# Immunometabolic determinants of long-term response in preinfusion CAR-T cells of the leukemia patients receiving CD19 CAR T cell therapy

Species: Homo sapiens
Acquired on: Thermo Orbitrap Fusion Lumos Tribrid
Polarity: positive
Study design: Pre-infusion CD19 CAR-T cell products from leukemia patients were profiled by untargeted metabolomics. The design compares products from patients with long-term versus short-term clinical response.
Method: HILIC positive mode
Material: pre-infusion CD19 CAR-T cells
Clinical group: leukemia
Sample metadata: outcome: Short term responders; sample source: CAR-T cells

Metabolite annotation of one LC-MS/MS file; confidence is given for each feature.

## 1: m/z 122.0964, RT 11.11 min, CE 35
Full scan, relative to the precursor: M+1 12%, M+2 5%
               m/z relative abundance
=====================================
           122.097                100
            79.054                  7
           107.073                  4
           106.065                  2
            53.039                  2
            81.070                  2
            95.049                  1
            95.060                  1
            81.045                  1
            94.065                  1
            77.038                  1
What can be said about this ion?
Likely formula C8H11N ([M+H]+, ion C8H12N+). Likely class: Pyridines and derivatives.
Structure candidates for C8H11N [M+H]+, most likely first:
- 2,4,6-Trimethylpyridine, Cc1cc(C)nc(C)c1 (0.41)
- 2,3,6-trimethylpyridine, Cc1ccc(C)c(C)n1 (0.06)
- none of these (0.53)
Peak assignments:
- 53.039 = C4H5+ loss of C4H7N
- 77.038 = C6H5+ loss of C2H7N
- 79.054 = C6H7+ loss of C2H5N
- 81.070 = C6H9+ loss of C2H3N
- 94.065 = C6H8N+ loss of C2H4
- 106.065 = C7H8N+ loss of CH4
- 107.073 = C7H9N+•
- 122.097 = C8H12N+ (precursor)

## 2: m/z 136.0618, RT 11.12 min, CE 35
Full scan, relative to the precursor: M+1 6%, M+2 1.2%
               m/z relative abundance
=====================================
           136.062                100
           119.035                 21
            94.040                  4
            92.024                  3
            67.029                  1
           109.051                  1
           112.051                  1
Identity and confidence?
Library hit: Adenine; C5H5N5; [M+H]+; c1(N)ncnc2[nH]cnc12.
Peak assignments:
- 67.029 = C3H3N2+ loss of C2H3N3
- 92.024 = C4H2N3+ loss of CH4N2
- 94.040 = C4H4N3+ loss of CH2N2
- 109.051 = C4H5N4+ loss of HCN
- 119.035 = C5H3N4+ loss of NH3
- 136.062 = C5H6N5+ (precursor)

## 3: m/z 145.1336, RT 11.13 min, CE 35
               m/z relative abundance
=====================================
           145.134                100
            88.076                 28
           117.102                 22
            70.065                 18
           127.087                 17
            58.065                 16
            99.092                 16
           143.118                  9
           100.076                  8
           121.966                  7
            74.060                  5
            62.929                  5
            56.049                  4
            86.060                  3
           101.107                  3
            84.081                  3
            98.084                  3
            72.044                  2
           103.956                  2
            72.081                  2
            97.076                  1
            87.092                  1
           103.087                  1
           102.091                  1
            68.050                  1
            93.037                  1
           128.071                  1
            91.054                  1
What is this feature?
Likely formula C7H16N2O ([M+H]+, ion C7H17N2O+).
Structure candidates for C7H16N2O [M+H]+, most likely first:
- 2-(4-methylpiperazin-1-yl)ethanol, CN1CCN(CCO)CC1 (0.50)
- 2-(1,4-diazepan-1-yl)ethanol, OCCN1CCCNCC1 (0.09)
- none of these (0.41)
Peak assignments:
- 56.049 = C3H6N+ loss of C4H11NO
- 58.065 = C3H8N+ loss of C4H9NO
- 70.065 = C4H8N+ loss of C3H9NO
- 72.044 = C3H6NO+ loss of C4H11N
- 72.081 = C4H10N+ loss of C3H7NO
- 74.060 = C3H8NO+ loss of C4H9N
- 84.081 = C5H10N+ loss of C2H7NO
- 86.060 = C4H8NO+ loss of C3H9N
- 87.092 = C4H11N2+ loss of C3H6O
- 88.076 = C4H10NO+ loss of C3H7N
- 97.076 = C5H9N2+ loss of C2H8O
- 99.092 = C5H11N2+ loss of C2H6O
- 100.076 = C5H10NO+ loss of C2H7N
- 101.107 = C5H13N2+ loss of C2H4O
- 117.102 = C5H13N2O+ loss of C2H4
- 145.134 = C7H17N2O+ (precursor)

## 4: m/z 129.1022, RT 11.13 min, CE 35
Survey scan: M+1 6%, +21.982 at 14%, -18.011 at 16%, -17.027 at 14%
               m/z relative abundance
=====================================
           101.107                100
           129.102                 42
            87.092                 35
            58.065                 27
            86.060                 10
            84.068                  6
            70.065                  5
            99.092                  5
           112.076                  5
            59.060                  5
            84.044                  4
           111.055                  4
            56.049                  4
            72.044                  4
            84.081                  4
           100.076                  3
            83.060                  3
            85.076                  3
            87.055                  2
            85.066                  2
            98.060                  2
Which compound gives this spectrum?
Likely formula C6H12N2O ([M+H]+, ion C6H13N2O+).
Structure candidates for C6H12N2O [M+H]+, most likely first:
- 4-methylpiperazine-1-carbaldehyde, CN1CCN(C=O)CC1 (0.35)
- 1-Acetylpiperazine, CC(=O)N1CCNCC1 (0.04)
- none of these (0.61)
Peak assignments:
- 58.065 = C3H8N+ loss of C3H5NO
- 59.060 = C2H7N2+ loss of C4H6O
- 70.065 = C4H8N+ loss of C2H5NO
- 84.044 = C4H6NO+ loss of C2H7N
- 86.060 = C4H8NO+ loss of C2H5N
- 87.092 = C4H11N2+ loss of C2H2O
- 99.092 = C5H11N2+ loss of CH2O
- 101.107 = C5H13N2+ loss of CO
- 112.076 = C6H10NO+ loss of NH3
- 129.102 = C6H13N2O+ (precursor)

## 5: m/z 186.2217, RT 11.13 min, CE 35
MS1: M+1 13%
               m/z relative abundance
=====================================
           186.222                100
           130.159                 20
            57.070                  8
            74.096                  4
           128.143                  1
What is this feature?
Composition C12H28N+; not identified further. Likely class: Organonitrogen compounds.
Peak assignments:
- 57.070 = C4H9+
- 74.096 = C4H12N+
- 128.143 = C8H18N+ loss of C4H10
- 130.159 = C8H20N+ loss of C4H8
- 186.222 = C12H28N+ (precursor)

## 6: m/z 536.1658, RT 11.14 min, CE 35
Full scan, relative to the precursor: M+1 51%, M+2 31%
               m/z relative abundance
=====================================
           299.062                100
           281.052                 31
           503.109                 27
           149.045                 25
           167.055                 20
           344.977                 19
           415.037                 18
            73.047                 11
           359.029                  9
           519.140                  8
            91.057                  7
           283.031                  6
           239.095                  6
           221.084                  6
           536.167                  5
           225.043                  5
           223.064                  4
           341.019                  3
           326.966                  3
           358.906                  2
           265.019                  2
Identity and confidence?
No annotation.

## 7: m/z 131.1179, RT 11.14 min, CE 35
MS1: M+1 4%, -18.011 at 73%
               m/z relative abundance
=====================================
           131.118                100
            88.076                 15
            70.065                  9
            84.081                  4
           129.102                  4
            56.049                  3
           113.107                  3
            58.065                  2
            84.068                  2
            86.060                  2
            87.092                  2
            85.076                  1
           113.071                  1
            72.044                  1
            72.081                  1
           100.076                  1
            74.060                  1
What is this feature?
Level 3: C6H14N2O | [M+H]+ | 1-Piperazineethanol or isomer | OCCN1CCNCC1.
Peak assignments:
- 56.049 = C3H6N+ loss of C3H9NO
- 58.065 = C3H8N+ loss of C3H7NO
- 70.065 = C4H8N+ loss of C2H7NO
- 84.081 = C5H10N+ loss of CH5NO
- 88.076 = C4H10NO+ loss of C2H5N
- 113.107 = C6H13N2+ loss of H2O
- 131.118 = C6H15N2O+ (precursor)

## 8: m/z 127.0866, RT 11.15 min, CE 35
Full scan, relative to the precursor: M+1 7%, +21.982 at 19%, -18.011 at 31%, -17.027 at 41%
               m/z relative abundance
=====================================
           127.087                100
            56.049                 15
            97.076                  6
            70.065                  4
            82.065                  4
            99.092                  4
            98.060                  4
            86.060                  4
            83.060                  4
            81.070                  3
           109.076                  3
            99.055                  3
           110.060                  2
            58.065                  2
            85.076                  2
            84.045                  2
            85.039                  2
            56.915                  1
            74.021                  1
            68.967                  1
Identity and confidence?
Composition C6H11N2O+; not identified further. Possibly formed in the source.
Peak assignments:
- 56.049 = C3H6N+ loss of C3H5NO
- 58.065 = C3H8N+ loss of C3H3NO
- 70.065 = C4H8N+ loss of C2H3NO
- 82.065 = C5H8N+ loss of CH3NO
- 83.060 = C4H7N2+ loss of C2H4O
- 84.045 = C4H6NO+ loss of C2H5N
- 85.039 = C3H5N2O+ loss of C3H6
- 85.076 = C4H9N2+ loss of C2H2O
- 86.060 = C4H8NO+ loss of C2H3N
- 97.076 = C5H9N2+ loss of CH2O
- 98.060 = C5H8NO+ loss of CH3N
- 99.055 = C4H7N2O+ loss of C2H4
- 99.092 = C5H11N2+ loss of CO
- 109.076 = C6H9N2+ loss of H2O
- 110.060 = C6H8NO+ loss of NH3
- 127.087 = C6H11N2O+ (precursor)

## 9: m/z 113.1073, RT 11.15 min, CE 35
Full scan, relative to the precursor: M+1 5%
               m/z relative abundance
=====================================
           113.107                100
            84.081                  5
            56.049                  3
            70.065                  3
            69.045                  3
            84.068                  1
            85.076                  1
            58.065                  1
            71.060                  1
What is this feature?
Level 2: 1,4-Diazabicyclo[2.2.2]octane | C6H12N2 | [M+H]+ | N12CCN(CC1)CC2.
Peak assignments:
- 56.049 = C3H6N+ loss of C3H7N
- 58.065 = C3H8N+ loss of C3H5N
- 70.065 = C4H8N+ loss of C2H5N
- 84.081 = C5H10N+ loss of CH3N
- 113.107 = C6H13N2+ (precursor)

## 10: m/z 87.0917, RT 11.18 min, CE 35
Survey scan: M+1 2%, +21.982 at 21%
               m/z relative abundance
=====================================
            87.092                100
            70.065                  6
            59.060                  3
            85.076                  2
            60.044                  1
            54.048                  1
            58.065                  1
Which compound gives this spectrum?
Composition C4H11N2+; not identified further.
Peak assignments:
- 58.065 = C3H8N+ loss of CH3N
- 59.060 = C2H7N2+ loss of C2H4
- 70.065 = C4H8N+ loss of NH3
- 87.092 = C4H11N2+ (precursor)

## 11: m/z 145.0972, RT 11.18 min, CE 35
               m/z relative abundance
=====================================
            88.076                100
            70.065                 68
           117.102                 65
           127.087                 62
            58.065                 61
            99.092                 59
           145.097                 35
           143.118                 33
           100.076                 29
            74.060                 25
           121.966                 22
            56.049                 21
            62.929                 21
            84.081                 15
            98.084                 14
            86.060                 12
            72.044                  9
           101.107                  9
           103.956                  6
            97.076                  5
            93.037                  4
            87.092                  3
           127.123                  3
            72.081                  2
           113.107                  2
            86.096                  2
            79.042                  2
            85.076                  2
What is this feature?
Likely formula C6H12N2O2 ([M+H]+, ion C6H13N2O2+). Likely class: Carboxylic acids and derivatives.
Structure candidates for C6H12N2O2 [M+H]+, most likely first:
- 1-(2-hydroxyethyl)piperazin-2-one, O=C1CNCCN1CCO (0.34)
- 4-(2-hydroxyethyl)piperazin-2-one, O=C1CN(CCO)CCN1 (0.10)
- none of these (0.56)
Peak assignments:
- 56.049 = C3H6N+ loss of C3H7NO2
- 58.065 = C3H8N+ loss of C3H5NO2
- 70.065 = C4H8N+ loss of C2H5NO2
- 72.044 = C3H6NO+ loss of C3H7NO
- 74.060 = C3H8NO+ loss of C3H5NO
- 84.081 = C5H10N+ loss of CH3NO2
- 86.060 = C4H8NO+ loss of C2H5NO
- 88.076 = C4H10NO+ loss of C2H3NO
- 97.076 = C5H9N2+ loss of CH4O2
- 99.092 = C5H11N2+ loss of CH2O2
- 100.076 = C5H10NO+ loss of CH3NO
- 101.107 = C5H13N2+ loss of CO2
- 117.102 = C5H13N2O+ loss of CO
- 127.087 = C6H11N2O+ loss of H2O
- 145.097 = C6H13N2O2+ (precursor)

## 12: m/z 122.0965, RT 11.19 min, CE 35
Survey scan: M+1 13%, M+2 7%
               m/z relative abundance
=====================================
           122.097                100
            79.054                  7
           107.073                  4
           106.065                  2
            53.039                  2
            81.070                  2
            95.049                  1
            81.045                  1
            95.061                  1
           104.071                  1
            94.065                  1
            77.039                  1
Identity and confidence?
Likely formula C8H11N ([M+H]+, ion C8H12N+). Likely class: Pyridines and derivatives.
Structure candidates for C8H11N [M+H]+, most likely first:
- 2,4,6-Trimethylpyridine, Cc1cc(C)nc(C)c1 (0.41)
- 2,3,6-trimethylpyridine, Cc1ccc(C)c(C)n1 (0.06)
- none of these (0.53)
Peak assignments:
- 53.039 = C4H5+ loss of C4H7N
- 77.039 = C6H5+ loss of C2H7N
- 79.054 = C6H7+ loss of C2H5N
- 81.070 = C6H9+ loss of C2H3N
- 94.065 = C6H8N+ loss of C2H4
- 106.065 = C7H8N+ loss of CH4
- 107.073 = C7H9N+•
- 122.097 = C8H12N+ (precursor)

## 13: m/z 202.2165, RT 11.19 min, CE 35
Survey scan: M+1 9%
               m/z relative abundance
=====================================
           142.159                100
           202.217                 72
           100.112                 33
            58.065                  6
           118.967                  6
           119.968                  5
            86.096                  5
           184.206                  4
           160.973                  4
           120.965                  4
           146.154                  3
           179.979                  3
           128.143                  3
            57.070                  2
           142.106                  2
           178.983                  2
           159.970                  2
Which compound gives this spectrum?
Likely formula C12H27NO ([M+H]+, ion C12H28NO+). Likely class: Organonitrogen compounds.
Structure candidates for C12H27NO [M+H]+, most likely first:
- 4-(dibutylamino)butan-2-ol, CCCCN(CCCC)CCC(C)O (in silico) (0.15)
- none of these (0.85)
Peak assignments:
- 58.065 = C3H8N+
- 86.096 = C5H12N+
- 100.112 = C6H14N+
- 142.159 = C9H20N+ loss of C3H8O
- 184.206 = C12H26N+ loss of H2O
- 202.217 = C12H28NO+ (precursor)

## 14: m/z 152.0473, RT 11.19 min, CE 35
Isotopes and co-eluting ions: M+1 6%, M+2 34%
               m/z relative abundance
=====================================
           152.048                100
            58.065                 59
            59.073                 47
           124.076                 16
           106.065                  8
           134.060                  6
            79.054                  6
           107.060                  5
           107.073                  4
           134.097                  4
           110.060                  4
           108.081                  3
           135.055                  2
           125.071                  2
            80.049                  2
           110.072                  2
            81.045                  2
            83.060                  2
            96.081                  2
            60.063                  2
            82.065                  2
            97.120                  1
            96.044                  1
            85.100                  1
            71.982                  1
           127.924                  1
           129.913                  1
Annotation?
Composition C6H11KNO+; not identified further. Another ion of the same compound would help confirm this.
Peak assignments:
- 58.065 = C3H8N+ loss of C3H3KO
- 79.054 = C6H7+ loss of H4KNO
- 152.048 = C6H11KNO+ (precursor)

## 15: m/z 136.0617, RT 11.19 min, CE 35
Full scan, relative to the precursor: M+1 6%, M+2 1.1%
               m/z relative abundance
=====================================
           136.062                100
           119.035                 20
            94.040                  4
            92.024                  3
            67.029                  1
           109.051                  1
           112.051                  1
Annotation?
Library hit: Adenine; C5H5N5; [M+H]+; Nc1ncnc2[nH]cnc12. A positional isomer or stereoisomer could give the same spectrum. Belongs to Organoheterocyclic compounds / Imidazopyrimidines.
Peak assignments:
- 67.029 = C3H3N2+ loss of C2H3N3
- 92.024 = C4H2N3+ loss of CH4N2
- 94.040 = C4H4N3+ loss of CH2N2
- 109.051 = C4H5N4+ loss of HCN
- 119.035 = C5H3N4+ loss of NH3
- 136.062 = C5H6N5+ (precursor)

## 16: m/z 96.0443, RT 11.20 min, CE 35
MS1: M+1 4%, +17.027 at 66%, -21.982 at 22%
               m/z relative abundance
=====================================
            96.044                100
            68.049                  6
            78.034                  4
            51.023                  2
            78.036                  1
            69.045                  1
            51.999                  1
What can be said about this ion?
Likely formula C5H5NO ([M+H]+, ion C5H6NO+).
Structure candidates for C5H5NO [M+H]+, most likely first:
- 3-hydroxypyridine, Oc1cccnc1 (0.13)
- 4-Pyridinol, O=c1cc[nH]cc1 (0.12)
- 2-Pyridone, O=c1cccc[nH]1 (0.09)
- none of these (0.66)
Peak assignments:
- 51.023 = C4H3+ loss of CH3NO
- 68.049 = C4H6N+ loss of CO
- 78.034 = C5H4N+ loss of H2O
- 96.044 = C5H6NO+ (precursor)

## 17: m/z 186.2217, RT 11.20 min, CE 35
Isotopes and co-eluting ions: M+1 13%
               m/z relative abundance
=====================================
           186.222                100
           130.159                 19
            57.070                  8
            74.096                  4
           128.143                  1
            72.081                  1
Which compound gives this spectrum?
Tributylamine, C12H27N, [M+H]+, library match (level 2). SMILES CCCCN(CCCC)CCCC.
Peak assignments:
- 57.070 = C4H9+ (piece *CCCC)
- 72.081 = C4H10N+
- 74.096 = C4H12N+
- 128.143 = C8H18N+ (piece *N(CCCC)CCCC)
- 130.159 = C8H20N+ (piece *N(CCCC)CCCC)
- 186.222 = C12H28N+ (precursor)

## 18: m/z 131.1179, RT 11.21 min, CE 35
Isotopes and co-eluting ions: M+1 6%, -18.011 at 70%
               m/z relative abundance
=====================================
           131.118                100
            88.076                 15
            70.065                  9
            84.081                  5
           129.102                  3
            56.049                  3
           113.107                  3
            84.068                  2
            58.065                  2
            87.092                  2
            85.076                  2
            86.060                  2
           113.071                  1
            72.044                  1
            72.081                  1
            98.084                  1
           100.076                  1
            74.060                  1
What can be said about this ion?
C6H14N2O, [M+H]+: 1-Piperazineethanol or an isomer (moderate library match). OCCN1CCNCC1.
Peak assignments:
- 56.049 = C3H6N+ loss of C3H9NO
- 58.065 = C3H8N+ loss of C3H7NO
- 70.065 = C4H8N+ loss of C2H7NO
- 84.081 = C5H10N+ loss of CH5NO
- 88.076 = C4H10NO+ loss of C2H5N
- 113.107 = C6H13N2+ loss of H2O
- 131.118 = C6H15N2O+ (precursor)

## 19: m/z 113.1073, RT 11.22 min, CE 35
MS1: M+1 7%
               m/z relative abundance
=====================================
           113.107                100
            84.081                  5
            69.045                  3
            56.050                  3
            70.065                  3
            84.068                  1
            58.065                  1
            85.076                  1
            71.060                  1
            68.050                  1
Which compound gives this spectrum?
[M+H]+ of C6H12N2. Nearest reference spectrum 1,4-Diazabicyclo[2.2.2]octane, C1CN2CCN1CC2; the fit is partial, so an isomer is as likely.
Peak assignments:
- 56.050 = C3H6N+ loss of C3H7N
- 58.065 = C3H8N+ loss of C3H5N
- 70.065 = C4H8N+ loss of C2H5N
- 84.081 = C5H10N+ loss of CH3N
- 113.107 = C6H13N2+ (precursor)

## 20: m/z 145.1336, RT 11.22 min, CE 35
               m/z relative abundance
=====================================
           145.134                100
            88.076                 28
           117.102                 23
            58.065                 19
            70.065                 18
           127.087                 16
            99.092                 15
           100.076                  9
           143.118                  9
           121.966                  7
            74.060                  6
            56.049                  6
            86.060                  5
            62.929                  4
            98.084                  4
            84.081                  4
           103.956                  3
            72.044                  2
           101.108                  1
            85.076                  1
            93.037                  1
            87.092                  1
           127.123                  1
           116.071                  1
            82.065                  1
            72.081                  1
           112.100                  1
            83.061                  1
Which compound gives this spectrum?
Likely formula C7H16N2O ([M+H]+, ion C7H17N2O+).
Structure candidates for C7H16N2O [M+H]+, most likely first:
- 2-(4-methylpiperazin-1-yl)ethanol, CN1CCN(CCO)CC1 (0.50)
- 2-(1,4-diazepan-1-yl)ethanol, OCCN1CCCNCC1 (0.09)
- none of these (0.41)
Peak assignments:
- 56.049 = C3H6N+ loss of C4H11NO
- 58.065 = C3H8N+ loss of C4H9NO
- 70.065 = C4H8N+ loss of C3H9NO
- 72.044 = C3H6NO+ loss of C4H11N
- 74.060 = C3H8NO+ loss of C4H9N
- 84.081 = C5H10N+ loss of C2H7NO
- 86.060 = C4H8NO+ loss of C3H9N
- 88.076 = C4H10NO+ loss of C3H7N
- 99.092 = C5H11N2+ loss of C2H6O
- 100.076 = C5H10NO+ loss of C2H7N
- 101.108 = C5H13N2+ loss of C2H4O
- 117.102 = C5H13N2O+ loss of C2H4
- 145.134 = C7H17N2O+ (precursor)

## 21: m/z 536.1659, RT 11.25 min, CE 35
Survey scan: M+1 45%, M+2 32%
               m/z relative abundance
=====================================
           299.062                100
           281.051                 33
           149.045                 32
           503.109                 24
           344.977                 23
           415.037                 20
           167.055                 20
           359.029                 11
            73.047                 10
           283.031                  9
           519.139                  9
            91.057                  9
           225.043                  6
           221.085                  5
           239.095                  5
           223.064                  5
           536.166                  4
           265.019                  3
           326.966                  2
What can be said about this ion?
Unassigned.

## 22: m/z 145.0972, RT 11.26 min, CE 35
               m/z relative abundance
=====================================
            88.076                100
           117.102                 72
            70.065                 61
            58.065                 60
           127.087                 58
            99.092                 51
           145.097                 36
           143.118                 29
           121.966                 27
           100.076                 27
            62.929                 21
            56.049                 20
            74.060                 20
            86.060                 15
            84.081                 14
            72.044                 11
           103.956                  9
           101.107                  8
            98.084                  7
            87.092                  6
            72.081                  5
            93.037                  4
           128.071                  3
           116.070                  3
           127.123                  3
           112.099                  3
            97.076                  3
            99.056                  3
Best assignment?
Likely formula C6H12N2O2 ([M+H]+, ion C6H13N2O2+).
Structure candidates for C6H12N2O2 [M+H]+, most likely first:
- 1-(2-hydroxyethyl)piperazin-2-one, O=C1CNCCN1CCO (0.34)
- 4-(2-hydroxyethyl)piperazin-2-one, O=C1CN(CCO)CCN1 (0.10)
- none of these (0.56)
Peak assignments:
- 56.049 = C3H6N+ loss of C3H7NO2
- 58.065 = C3H8N+ loss of C3H5NO2
- 70.065 = C4H8N+ loss of C2H5NO2
- 72.044 = C3H6NO+ loss of C3H7NO
- 72.081 = C4H10N+ loss of C2H3NO2
- 74.060 = C3H8NO+ loss of C3H5NO
- 84.081 = C5H10N+ loss of CH3NO2
- 86.060 = C4H8NO+ loss of C2H5NO
- 87.092 = C4H11N2+ loss of C2H2O2
- 88.076 = C4H10NO+ loss of C2H3NO
- 99.092 = C5H11N2+ loss of CH2O2
- 100.076 = C5H10NO+ loss of CH3NO
- 101.107 = C5H13N2+ loss of CO2
- 117.102 = C5H13N2O+ loss of CO
- 127.087 = C6H11N2O+ loss of H2O
- 145.097 = C6H13N2O2+ (precursor)
